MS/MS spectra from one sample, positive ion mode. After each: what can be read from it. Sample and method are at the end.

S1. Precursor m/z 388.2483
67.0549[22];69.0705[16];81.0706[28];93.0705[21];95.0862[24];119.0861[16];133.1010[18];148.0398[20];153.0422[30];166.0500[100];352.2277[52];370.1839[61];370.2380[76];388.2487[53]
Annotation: Composition C23H34NO4+; not identified further. Elutes at 335 s.
Assigned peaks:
  67.0549 C5H7+
  69.0705 C5H9+
  81.0706 C6H9+
  93.0705 C7H9+
  95.0862 C7H11+
  119.0861 C9H11+
  133.1010 C10H13+
  148.0398 C8H6NO2+
  153.0422 C7H7NO3+•
  166.0500 C8H8NO3+
  352.2277 C23H30NO2+ (2 H2O lost)
  370.2380 C23H32NO3+ (H2O lost)
  388.2487 C23H34NO4+ (precursor)

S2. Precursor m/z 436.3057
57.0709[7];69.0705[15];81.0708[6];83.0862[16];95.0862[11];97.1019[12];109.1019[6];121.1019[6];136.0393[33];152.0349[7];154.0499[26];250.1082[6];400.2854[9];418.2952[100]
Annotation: Composition C25H42NO5+; not identified further. Likely class: Benzene and substituted derivatives. Elutes at 347 s.
Assigned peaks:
  57.0709 C4H9+
  69.0705 C5H9+
  81.0708 C6H9+
  83.0862 C6H11+
  95.0862 C7H11+
  97.1019 C7H13+
  109.1019 C8H13+
  121.1019 C9H13+
  136.0393 C7H6NO2+
  152.0349 C7H6NO3+
  154.0499 C7H8NO3+
  250.1082 C13H16NO4+ (C12H26O lost)
  400.2854 C25H38NO3+ (2 H2O lost)
  418.2952 C25H40NO4+ (H2O lost)

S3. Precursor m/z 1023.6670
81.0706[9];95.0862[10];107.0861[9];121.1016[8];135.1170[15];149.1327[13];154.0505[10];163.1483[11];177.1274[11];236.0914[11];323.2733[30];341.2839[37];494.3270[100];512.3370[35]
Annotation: Composition C62H91N2O10+; not identified further. Likely class: Steroids and steroid derivatives. Elutes at 341 s.
Assigned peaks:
  81.0706 C6H9+
  95.0862 C7H11+
  107.0861 C8H11+
  121.1016 C9H13+
  135.1170 C10H15+
  149.1327 C11H17+
  154.0505 C7H8NO3+
  163.1483 C12H19+
  177.1274 C12H17O+
  236.0914 C12H14NO4+
  323.2733 C24H35+
  341.2839 C24H37O+
  494.3270 C31H44NO4+
  512.3370 C31H46NO5+

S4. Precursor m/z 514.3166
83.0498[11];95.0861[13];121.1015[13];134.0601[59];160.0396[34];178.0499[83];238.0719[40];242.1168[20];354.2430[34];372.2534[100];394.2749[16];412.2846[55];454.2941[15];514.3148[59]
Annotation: Composition C30H44NO6+; not identified further. Elutes at 385 s.
Assigned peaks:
  83.0498 C5H7O+
  95.0861 C7H11+
  121.1015 C9H13+
  134.0601 C8H8NO+
  160.0396 C9H6NO2+
  178.0499 C9H8NO3+
  238.0719 C11H12NO5+
  354.2430 C23H32NO2+ (C7H12O4 lost)
  372.2534 C23H34NO3+ (C7H10O3 lost)
  394.2749 C26H36NO2+ (C4H8O4 lost)
  412.2846 C26H38NO3+ (C4H6O3 lost)
  514.3148 C30H44NO6+ (precursor)

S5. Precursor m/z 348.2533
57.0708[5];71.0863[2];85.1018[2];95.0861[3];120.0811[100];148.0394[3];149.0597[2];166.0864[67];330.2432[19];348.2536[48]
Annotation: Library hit: N-Dodecanoylphenylalanine; C21H33NO3; [M+H]+; CCCCCCCCCCCC(=O)NC(Cc1ccccc1)C(=O)O. Branching and double-bond position are not determined by this spectrum. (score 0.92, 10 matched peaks). Elutes at 341 s.
Assigned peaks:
  57.0708 C4H9+
  71.0863 C5H11+
  85.1018 C6H13+
  95.0861 C7H11+
  120.0811 C8H10N+
  149.0597 C9H9O2+ (C12H25NO lost)
  166.0864 C9H12NO2+ (C12H22O lost)
  348.2536 C21H34NO3+ (precursor)

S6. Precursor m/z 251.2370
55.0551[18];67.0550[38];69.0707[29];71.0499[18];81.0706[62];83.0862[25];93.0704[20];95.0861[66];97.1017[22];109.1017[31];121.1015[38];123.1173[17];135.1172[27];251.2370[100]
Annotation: Composition C17H31O+; not identified further. Elutes at 374 s.
Assigned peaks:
  55.0551 C4H7+ (C13H24O lost)
  67.0550 C5H7+ (C12H24O lost)
  69.0707 C5H9+ (C12H22O lost)
  71.0499 C4H7O+ (C13H24 lost)
  81.0706 C6H9+ (C11H22O lost)
  83.0862 C6H11+ (C11H20O lost)
  93.0704 C7H9+ (C10H22O lost)
  95.0861 C7H11+ (C10H20O lost)
  97.1017 C7H13+ (C10H18O lost)
  109.1017 C8H13+ (C9H18O lost)
  121.1015 C9H13+ (C8H18O lost)
  123.1173 C9H15+ (C8H16O lost)
  135.1172 C10H15+ (C7H16O lost)
  251.2370 C17H31O+ (precursor)

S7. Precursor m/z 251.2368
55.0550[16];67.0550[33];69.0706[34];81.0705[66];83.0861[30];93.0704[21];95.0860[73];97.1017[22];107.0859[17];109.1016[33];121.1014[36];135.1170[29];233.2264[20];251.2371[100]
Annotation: Composition C17H31O+; not identified further. Elutes at 337 s.
Assigned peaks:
  55.0550 C4H7+ (C13H24O lost)
  67.0550 C5H7+ (C12H24O lost)
  69.0706 C5H9+ (C12H22O lost)
  81.0705 C6H9+ (C11H22O lost)
  83.0861 C6H11+ (C11H20O lost)
  93.0704 C7H9+ (C10H22O lost)
  95.0860 C7H11+ (C10H20O lost)
  97.1017 C7H13+ (C10H18O lost)
  107.0859 C8H11+ (C9H20O lost)
  109.1016 C8H13+ (C9H18O lost)
  121.1014 C9H13+ (C8H18O lost)
  135.1170 C10H15+ (C7H16O lost)
  233.2264 C17H29+ (H2O lost)
  251.2371 C17H31O+ (precursor)

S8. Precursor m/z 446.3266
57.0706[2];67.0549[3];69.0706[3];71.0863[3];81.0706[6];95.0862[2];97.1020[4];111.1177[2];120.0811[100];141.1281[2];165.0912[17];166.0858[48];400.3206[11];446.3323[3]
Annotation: Composition C27H44NO4+; not identified further. Likely class: Carboxylic acids and derivatives. Elutes at 359 s.
Assigned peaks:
  81.0706 C6H9+
  120.0811 C8H10N+
  165.0912 C10H13O2+
  166.0858 C9H12NO2+
  400.3206 C26H42NO2+ (CH2O2 lost)
  446.3323 C27H44NO4+ (precursor)

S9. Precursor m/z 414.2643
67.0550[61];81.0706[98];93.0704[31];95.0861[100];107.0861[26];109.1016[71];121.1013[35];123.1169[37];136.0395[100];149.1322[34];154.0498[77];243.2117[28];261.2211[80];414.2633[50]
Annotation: C25H36NO4+; most likely C25H35NO4 as [M+H]+. No structure assigned. Likely class: Benzene and substituted derivatives. Elutes at 365 s.
Assigned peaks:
  67.0550 C5H7+
  81.0706 C6H9+
  93.0704 C7H9+
  95.0861 C7H11+
  107.0861 C8H11+
  109.1016 C8H13+
  121.1013 C9H13+
  123.1169 C9H15+
  136.0395 C7H6NO2+
  149.1322 C11H17+
  154.0498 C7H8NO3+
  243.2117 C18H27+ (C7H9NO4 lost)
  261.2211 C18H29O+ (C7H7NO3 lost)
  414.2633 C25H36NO4+ (precursor)

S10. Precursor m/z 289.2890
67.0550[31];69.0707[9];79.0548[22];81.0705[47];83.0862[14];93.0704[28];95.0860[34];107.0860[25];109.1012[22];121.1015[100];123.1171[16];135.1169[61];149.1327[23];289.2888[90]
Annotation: Composition C21H37+; not identified further. Elutes at 379 s.
Assigned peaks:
  67.0550 C5H7+
  69.0707 C5H9+
  79.0548 C6H7+
  81.0705 C6H9+
  83.0862 C6H11+
  93.0704 C7H9+ (C14H28 lost)
  95.0860 C7H11+ (C14H26 lost)
  107.0860 C8H11+ (C13H26 lost)
  109.1012 C8H13+ (C13H24 lost)
  121.1015 C9H13+ (C12H24 lost)
  123.1171 C9H15+ (C12H22 lost)
  135.1169 C10H15+ (C11H22 lost)
  149.1327 C11H17+ (C10H20 lost)
  289.2888 C21H37+ (precursor)
Structure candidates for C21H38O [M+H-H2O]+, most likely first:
  2-ethyl-3-[(2Z,5Z)-heptadeca-2,5-dienyl]oxirane, CCCCCCCCCCCC=CCC=CCC1OC1CC, p=0.07
  CCC=CCC=CCC=CC(O)CCCCCCCCCC (in silico), p=0.06
  14-methylicos-3-en-1-yn-5-ol, C#CC=CC(O)CCCCCCCCC(C)CCCCCC, p=0.04
  19-methylicos-3-en-1-yn-5-ol, C#CC=CC(O)CCCCCCCCCCCCCC(C)C, p=0.03
  something else, p=0.80

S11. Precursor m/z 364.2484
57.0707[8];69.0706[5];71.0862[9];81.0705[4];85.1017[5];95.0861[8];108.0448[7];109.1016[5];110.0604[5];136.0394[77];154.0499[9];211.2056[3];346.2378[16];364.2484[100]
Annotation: Composition C21H34NO4+; not identified further. Likely class: Benzene and substituted derivatives. Elutes at 367 s.
Assigned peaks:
  57.0707 C4H9+
  69.0706 C5H9+
  71.0862 C5H11+
  81.0705 C6H9+
  85.1017 C6H13+
  95.0861 C7H11+
  108.0448 C6H6NO+
  109.1016 C8H13+
  110.0604 C6H8NO+
  136.0394 C7H6NO2+
  154.0499 C7H8NO3+
  211.2056 C14H27O+ (C7H7NO3 lost)
  346.2378 C21H32NO3+ (H2O lost)
  364.2484 C21H34NO4+ (precursor)

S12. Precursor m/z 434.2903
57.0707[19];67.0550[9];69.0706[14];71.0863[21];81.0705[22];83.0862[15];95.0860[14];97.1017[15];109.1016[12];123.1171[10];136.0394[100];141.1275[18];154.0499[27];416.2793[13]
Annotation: Composition C25H40NO5+; not identified further. Likely class: Benzene and substituted derivatives. Elutes at 353 s.
Assigned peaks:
  57.0707 C4H9+
  67.0550 C5H7+
  69.0706 C5H9+
  71.0863 C5H11+
  81.0705 C6H9+
  83.0862 C6H11+
  95.0860 C7H11+
  97.1017 C7H13+
  109.1016 C8H13+
  123.1171 C9H15+
  136.0394 C7H6NO2+
  141.1275 C9H17O+
  154.0499 C7H8NO3+
  416.2793 C25H38NO4+ (H2O lost)

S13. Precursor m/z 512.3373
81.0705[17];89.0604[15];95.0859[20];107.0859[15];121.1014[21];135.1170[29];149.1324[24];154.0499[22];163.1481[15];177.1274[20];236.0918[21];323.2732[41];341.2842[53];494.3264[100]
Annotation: Composition C31H46NO5+; not identified further. Likely class: Steroids and steroid derivatives. Elutes at 353 s.
Assigned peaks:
  81.0705 C6H9+
  95.0859 C7H11+
  107.0859 C8H11+
  121.1014 C9H13+
  135.1170 C10H15+
  149.1324 C11H17+
  154.0499 C7H8NO3+
  163.1481 C12H19+
  177.1274 C12H17O+
  236.0918 C12H14NO4+
  323.2732 C24H35+ (C7H11NO5 lost)
  341.2842 C24H37O+ (C7H9NO4 lost)
  494.3264 C31H44NO4+ (H2O lost)

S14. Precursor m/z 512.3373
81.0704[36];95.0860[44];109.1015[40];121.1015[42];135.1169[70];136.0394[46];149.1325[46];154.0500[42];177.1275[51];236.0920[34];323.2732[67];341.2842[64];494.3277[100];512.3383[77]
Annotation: Composition C31H46NO5+; not identified further. Likely class: Steroids and steroid derivatives. Elutes at 333 s.
Assigned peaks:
  81.0704 C6H9+
  95.0860 C7H11+
  109.1015 C8H13+
  121.1015 C9H13+
  135.1169 C10H15+
  136.0394 C7H6NO2+
  149.1325 C11H17+
  154.0500 C7H8NO3+
  177.1275 C12H17O+
  236.0920 C12H14NO4+
  323.2732 C24H35+ (C7H11NO5 lost)
  341.2842 C24H37O+ (C7H9NO4 lost)
  494.3277 C31H44NO4+ (H2O lost)
  512.3383 C31H46NO5+ (precursor)

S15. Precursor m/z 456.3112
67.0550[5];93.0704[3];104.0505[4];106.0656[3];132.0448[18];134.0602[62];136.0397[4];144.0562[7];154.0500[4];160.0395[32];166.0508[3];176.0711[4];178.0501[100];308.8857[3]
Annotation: Composition C28H42NO4+; not identified further. Elutes at 360 s.
Assigned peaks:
  67.0550 C5H7+
  104.0505 C7H6N+
  132.0448 C8H6NO+
  134.0602 C8H8NO+
  160.0395 C9H6NO2+
  176.0711 C10H10NO2+
  178.0501 C9H8NO3+

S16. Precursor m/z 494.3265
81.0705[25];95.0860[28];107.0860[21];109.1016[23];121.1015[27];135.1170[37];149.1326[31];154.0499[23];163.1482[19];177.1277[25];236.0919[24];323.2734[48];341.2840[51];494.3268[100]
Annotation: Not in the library, but it fragments like a known compound (CC(CCC(=O)O)C1CCC2C3CCC4CC(Nc5cc(C(=O)O)ccc5O)CCC4(C)C3CCC12C) offset by -18.0106 = -H2O. Ion formula C31H44NO4+. The scaffold is a hypothesis. Elutes at 347 s.
Assigned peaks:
  81.0705 C6H9+
  95.0860 C7H11+
  107.0860 C8H11+
  109.1016 C8H13+
  121.1015 C9H13+
  135.1170 C10H15+
  149.1326 C11H17+
  154.0499 C7H8NO3+
  163.1482 C12H19+
  177.1277 C12H17O+
  323.2734 C24H35+ (C7H9NO4 lost)
  341.2840 C24H37O+ (C7H7NO3 lost)
  494.3268 C31H44NO4+ (precursor)

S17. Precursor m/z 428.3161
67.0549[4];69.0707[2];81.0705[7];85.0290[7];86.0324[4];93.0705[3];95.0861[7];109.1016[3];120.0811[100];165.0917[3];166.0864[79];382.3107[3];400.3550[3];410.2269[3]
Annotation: C27H42NO3+; most likely C27H41NO3 as [M+H]+. No structure assigned. Likely class: Carboxylic acids and derivatives. Elutes at 335 s.
Assigned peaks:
  67.0549 C5H7+
  81.0705 C6H9+
  85.0290 C4H5O2+
  95.0861 C7H11+
  120.0811 C8H10N+
  166.0864 C9H12NO2+

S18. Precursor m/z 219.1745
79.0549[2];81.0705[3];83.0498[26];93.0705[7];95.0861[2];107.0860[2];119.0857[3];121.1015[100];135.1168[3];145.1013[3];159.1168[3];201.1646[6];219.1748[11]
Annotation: Composition C15H23O+; not identified further. Likely class: Prenol lipids. Elutes at 345 s.
Assigned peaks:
  83.0498 C5H7O+ (C10H16 lost)
  93.0705 C7H9+ (C8H14O lost)
  121.1015 C9H13+ (C6H10O lost)
  201.1646 C15H21+ (H2O lost)
  219.1748 C15H23O+ (precursor)
Structure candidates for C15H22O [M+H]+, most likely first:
  Curlone, C=C1C=CC(C(C)CC(=O)C=C(C)C)CC1, p=0.29
  something else, p=0.71

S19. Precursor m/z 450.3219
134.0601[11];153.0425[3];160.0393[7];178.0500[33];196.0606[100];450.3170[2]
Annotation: The ion is best explained as C26H44NO5+. Elutes at 372 s.
Assigned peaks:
  134.0601 C8H8NO+
  160.0393 C9H6NO2+
  178.0500 C9H8NO3+
  196.0606 C9H10NO4+
  450.3170 C26H44NO5+ (precursor)

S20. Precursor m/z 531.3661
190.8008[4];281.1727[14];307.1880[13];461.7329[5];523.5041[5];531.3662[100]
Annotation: Composition C30H52NaO6+; not identified further. Elutes at 365 s.
Assigned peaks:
  281.1727 C14H26NaO4+
  307.1880 C16H28NaO4+
  531.3662 C30H52NaO6+ (precursor)

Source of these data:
Organism: Homo sapiens
Acquired on: Q Exactive
Study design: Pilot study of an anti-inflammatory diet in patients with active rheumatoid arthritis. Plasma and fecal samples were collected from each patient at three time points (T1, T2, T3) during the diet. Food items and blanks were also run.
Sample metadata: material: feces; clinical group: rheumatoid arthritis; extract: methanol-water (1:1); time: visit T1; treatment: anti-inflammatory diet; method: C18 reverse phase, ESI positive, Q Exactive
Title: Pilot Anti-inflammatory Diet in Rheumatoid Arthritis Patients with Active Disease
Keywords: rheumatoid arthritis, diet
